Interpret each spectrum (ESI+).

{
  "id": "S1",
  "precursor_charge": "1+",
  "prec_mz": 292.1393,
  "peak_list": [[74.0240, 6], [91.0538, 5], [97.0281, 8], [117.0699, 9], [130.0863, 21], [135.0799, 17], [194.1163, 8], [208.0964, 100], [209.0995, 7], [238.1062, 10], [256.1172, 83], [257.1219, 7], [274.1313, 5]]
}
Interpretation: The ion is C12H22NO7+. Eluted at 0.6 min.
Assigned peaks: 256.1172 C12H18NO5+ loss of 2 H2O | 238.1062 C12H16NO4+ loss of 3 H2O | 208.0964 C11H14NO3+ loss of CH8O4 | 194.1163 C11H16NO2+ loss of CH6O5 | 135.0799 C9H11O+ | 130.0863 C6H12NO2+ | 117.0699 C9H9+ | 97.0281 C5H5O2+ | 91.0538 C7H7+ | 74.0240 C2H4NO2+

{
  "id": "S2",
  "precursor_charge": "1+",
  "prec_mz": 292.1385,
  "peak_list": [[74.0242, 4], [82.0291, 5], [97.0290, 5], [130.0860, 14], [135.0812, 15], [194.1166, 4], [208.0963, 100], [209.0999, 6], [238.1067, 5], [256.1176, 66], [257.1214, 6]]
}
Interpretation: The ion is C12H22NO7+. Eluted at 0.7 min.
Assigned peaks: 256.1176 C12H18NO5+ loss of 2 H2O | 238.1067 C12H16NO4+ loss of 3 H2O | 208.0963 C11H14NO3+ loss of CH8O4 | 194.1166 C11H16NO2+ loss of CH6O5 | 135.0812 C9H11O+ | 130.0860 C6H12NO2+ | 97.0290 C5H5O2+ | 82.0291 C4H4NO+ | 74.0242 C2H4NO2+

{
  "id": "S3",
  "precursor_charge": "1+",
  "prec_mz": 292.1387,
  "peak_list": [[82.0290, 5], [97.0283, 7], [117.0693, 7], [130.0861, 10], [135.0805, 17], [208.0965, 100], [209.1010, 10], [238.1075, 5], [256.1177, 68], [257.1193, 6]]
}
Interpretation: The ion is C12H22NO7+. Eluted at 0.7 min.
Assigned peaks: 256.1177 C12H18NO5+ loss of 2 H2O | 238.1075 C12H16NO4+ loss of 3 H2O | 208.0965 C11H14NO3+ loss of CH8O4 | 135.0805 C9H11O+ | 130.0861 C6H12NO2+ | 117.0693 C9H9+ | 97.0283 C5H5O2+ | 82.0290 C4H4NO+

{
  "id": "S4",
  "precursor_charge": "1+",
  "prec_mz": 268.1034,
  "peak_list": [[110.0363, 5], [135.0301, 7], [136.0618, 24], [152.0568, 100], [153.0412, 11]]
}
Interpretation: C10H13N5O4, seen as [M+H]+. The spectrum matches 2'-Deoxyguanosine, Nc1nc2c(ncn2C2CC(O)C(CO)O2)c(=O)[nH]1 (MSI level 2). Compound class: Nucleosides, nucleotides, and analogues / Purine nucleosides. Eluted at 0.7 min.
Assigned peaks: 153.0412 C5H5N4O2+ | 152.0568 C5H6N5O+ protonated guanine | 135.0301 C5H3N4O+

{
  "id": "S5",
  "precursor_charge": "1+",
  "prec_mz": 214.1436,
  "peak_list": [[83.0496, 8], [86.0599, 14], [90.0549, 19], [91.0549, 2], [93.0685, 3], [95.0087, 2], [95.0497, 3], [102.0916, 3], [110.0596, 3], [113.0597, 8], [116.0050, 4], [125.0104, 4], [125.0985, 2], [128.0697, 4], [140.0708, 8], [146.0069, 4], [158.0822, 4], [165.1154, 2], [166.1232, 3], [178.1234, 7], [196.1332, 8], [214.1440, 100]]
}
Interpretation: The ion is C11H20NO3+. Eluted at 0.9 min.
Assigned peaks: 214.1440 C11H20NO3+ (precursor) | 196.1332 C11H18NO2+ loss of H2O | 178.1234 C11H16NO+ loss of 2 H2O | 166.1232 C10H16NO+ loss of CH4O2 | 158.0822 C7H12NO3+ loss of C4H8 | 140.0708 C7H10NO2+ loss of C4H10O | 128.0697 C6H10NO2+ loss of C5H10O | 113.0597 C6H9O2+ | 110.0596 C6H8NO+ | 102.0916 C5H12NO+ | 95.0497 C6H7O+ | 93.0685 C7H9+ | 91.0549 C7H7+ | 90.0549 C3H8NO2+ | 86.0599 C4H8NO+ | 83.0496 C5H7O+

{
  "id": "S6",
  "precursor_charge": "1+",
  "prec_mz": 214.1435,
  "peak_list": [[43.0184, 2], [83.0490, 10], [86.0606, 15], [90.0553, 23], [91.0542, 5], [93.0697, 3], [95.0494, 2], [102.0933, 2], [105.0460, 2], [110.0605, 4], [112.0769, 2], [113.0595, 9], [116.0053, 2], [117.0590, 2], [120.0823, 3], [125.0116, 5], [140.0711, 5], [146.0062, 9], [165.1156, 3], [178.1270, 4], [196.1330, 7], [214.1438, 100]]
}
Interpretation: The ion is C11H20NO3+. Eluted at 0.9 min.
Assigned peaks: 214.1438 C11H20NO3+ (precursor) | 196.1330 C11H18NO2+ loss of H2O | 140.0711 C7H10NO2+ loss of C4H10O | 113.0595 C6H9O2+ | 112.0769 C6H10NO+ | 110.0605 C6H8NO+ | 95.0494 C6H7O+ | 93.0697 C7H9+ | 91.0542 C7H7+ | 90.0553 C3H8NO2+ | 86.0606 C4H8NO+ | 83.0490 C5H7O+ | 43.0184 C2H3O+

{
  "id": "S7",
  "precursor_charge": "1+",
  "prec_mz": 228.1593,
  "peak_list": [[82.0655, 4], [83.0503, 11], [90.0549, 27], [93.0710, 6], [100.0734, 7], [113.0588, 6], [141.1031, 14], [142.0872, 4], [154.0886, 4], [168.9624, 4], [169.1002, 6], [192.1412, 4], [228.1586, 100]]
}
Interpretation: The ion is C12H22NO3+. Eluted at 1.7 min.
Assigned peaks: 228.1586 C12H22NO3+ (precursor) | 142.0872 C7H12NO2+ loss of C5H10O | 113.0588 C6H9O2+ | 93.0710 C7H9+ | 90.0549 C3H8NO2+ | 83.0503 C5H7O+ | 82.0655 C5H8N+

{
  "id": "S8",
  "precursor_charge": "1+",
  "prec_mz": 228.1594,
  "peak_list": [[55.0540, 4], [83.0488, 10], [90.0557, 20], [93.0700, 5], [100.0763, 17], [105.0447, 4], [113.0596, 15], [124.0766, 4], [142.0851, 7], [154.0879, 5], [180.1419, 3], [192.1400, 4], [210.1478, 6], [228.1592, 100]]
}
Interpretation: The ion is C12H22NO3+. Eluted at 1.7 min.
Assigned peaks: 228.1592 C12H22NO3+ (precursor) | 210.1478 C12H20NO2+ loss of H2O | 142.0851 C7H12NO2+ loss of C5H10O | 124.0766 C7H10NO+ | 113.0596 C6H9O2+ | 100.0763 C5H10NO+ | 93.0700 C7H9+ | 90.0557 C3H8NO2+ | 83.0488 C5H7O+ | 55.0540 C4H7+

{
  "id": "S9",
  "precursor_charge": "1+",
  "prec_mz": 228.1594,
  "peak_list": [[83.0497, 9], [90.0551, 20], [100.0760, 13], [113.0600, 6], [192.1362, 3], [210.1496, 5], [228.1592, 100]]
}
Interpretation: Ion C12H22NO3+, likely [M+H]+ of C12H21NO3; structure open. Eluted at 1.7 min.
Assigned peaks: 228.1592 C12H22NO3+ (precursor) | 210.1496 C12H20NO2+ loss of H2O | 192.1362 C12H18NO+ loss of 2 H2O | 113.0600 C6H9O2+ | 100.0760 C5H10NO+ | 90.0551 C3H8NO2+ | 83.0497 C5H7O+

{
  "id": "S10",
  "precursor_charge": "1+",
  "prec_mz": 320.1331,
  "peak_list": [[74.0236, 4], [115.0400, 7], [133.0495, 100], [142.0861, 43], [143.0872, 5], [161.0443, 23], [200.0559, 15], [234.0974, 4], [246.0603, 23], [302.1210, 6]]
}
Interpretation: Ion formula probably C13H22NO8+. Eluted at 1.8 min.
Assigned peaks: 302.1210 C13H20NO7+ loss of H2O | 246.0603 C9H12NO7+ loss of C4H10O | 234.0974 C9H16NO6+ loss of C4H6O2 | 200.0559 C8H10NO5+ | 161.0443 C6H9O5+ | 142.0861 C7H12NO2+ | 133.0495 C5H9O4+ | 115.0400 C5H7O3+ | 74.0236 C2H4NO2+

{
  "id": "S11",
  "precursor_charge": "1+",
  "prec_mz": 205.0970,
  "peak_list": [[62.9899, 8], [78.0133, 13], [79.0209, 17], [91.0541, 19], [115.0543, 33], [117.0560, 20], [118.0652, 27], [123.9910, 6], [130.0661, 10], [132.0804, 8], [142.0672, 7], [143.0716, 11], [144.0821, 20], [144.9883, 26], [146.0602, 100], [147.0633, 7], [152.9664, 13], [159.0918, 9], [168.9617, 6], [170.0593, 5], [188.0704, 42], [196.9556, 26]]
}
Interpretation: Level 3: C11H12N2O2 | [M+H]+ | Tryptophan or isomer | NC(Cc1c[nH]c2ccccc12)C(=O)O. Belongs to Indoles and derivatives. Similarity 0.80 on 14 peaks. Eluted at 2.3 min.
Assigned peaks: 188.0704 C11H10NO2+ loss of NH3 | 170.0593 C11H8NO+ loss of H2O + NH3 | 159.0918 C10H11N2+ loss of CH2O2 | 146.0602 C9H8NO+ loss of C2H5NO | 144.0821 C10H10N+ loss of CH3NO2 | 132.0804 C9H10N+ loss of C2H3NO2 | 130.0661 C9H8N+ loss of C2H5NO2 | 118.0652 C8H8N+ loss of C3H5NO2 | 115.0543 C9H7+ loss of C2H6N2O2 | 91.0541 C7H7+

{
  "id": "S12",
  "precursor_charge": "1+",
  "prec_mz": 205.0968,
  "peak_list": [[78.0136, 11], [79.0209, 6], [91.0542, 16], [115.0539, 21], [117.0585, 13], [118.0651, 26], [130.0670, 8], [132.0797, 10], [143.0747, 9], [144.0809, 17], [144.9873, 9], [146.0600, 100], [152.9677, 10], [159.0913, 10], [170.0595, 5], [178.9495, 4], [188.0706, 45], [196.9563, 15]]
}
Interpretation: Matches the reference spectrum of Tryptophan. Formula C11H12N2O2, ion [M+H]+, structure NC(Cc1c[nH]c2ccccc12)C(=O)O. (Organoheterocyclic compounds / Indoles and derivatives). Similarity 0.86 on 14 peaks. Eluted at 2.3 min.
Assigned peaks: 188.0706 C11H10NO2+ loss of NH3 | 170.0595 C11H8NO+ loss of H2O + NH3 | 159.0913 C10H11N2+ tryptophan immonium | 146.0600 C9H8NO+ loss of C2H5NO | 144.0809 C10H10N+ loss of CH3NO2 | 132.0797 C9H10N+ from *Cc1c[nH]c2ccccc12 | 118.0651 C8H8N+ from *c1c[nH]c2ccccc12 | 115.0539 C9H7+ loss of C2H6N2O2 | 91.0542 C7H7+

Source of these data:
Organism: Streptomyces coelicolor
Instrument: ESI-qQTOF Impact II
Preparation in this study: Ethyl acetate extraction of 100 ml cultures, resuspended in DMSO; UPLC BEH C18 with water/acetonitrile gradient, Bruker Impact II qTOF, positive mode, data-dependent MS/MS.
Run details: method: positive mode LC-MS/MS; extract: ethyl acetate crude extract; medium: A1 medium; strain: M1146-epn/tmc; genotype: heterologous expression of epn/tmc cluster
Study: Streptomyces sp. BRA-346 HeterologousExpression
Repository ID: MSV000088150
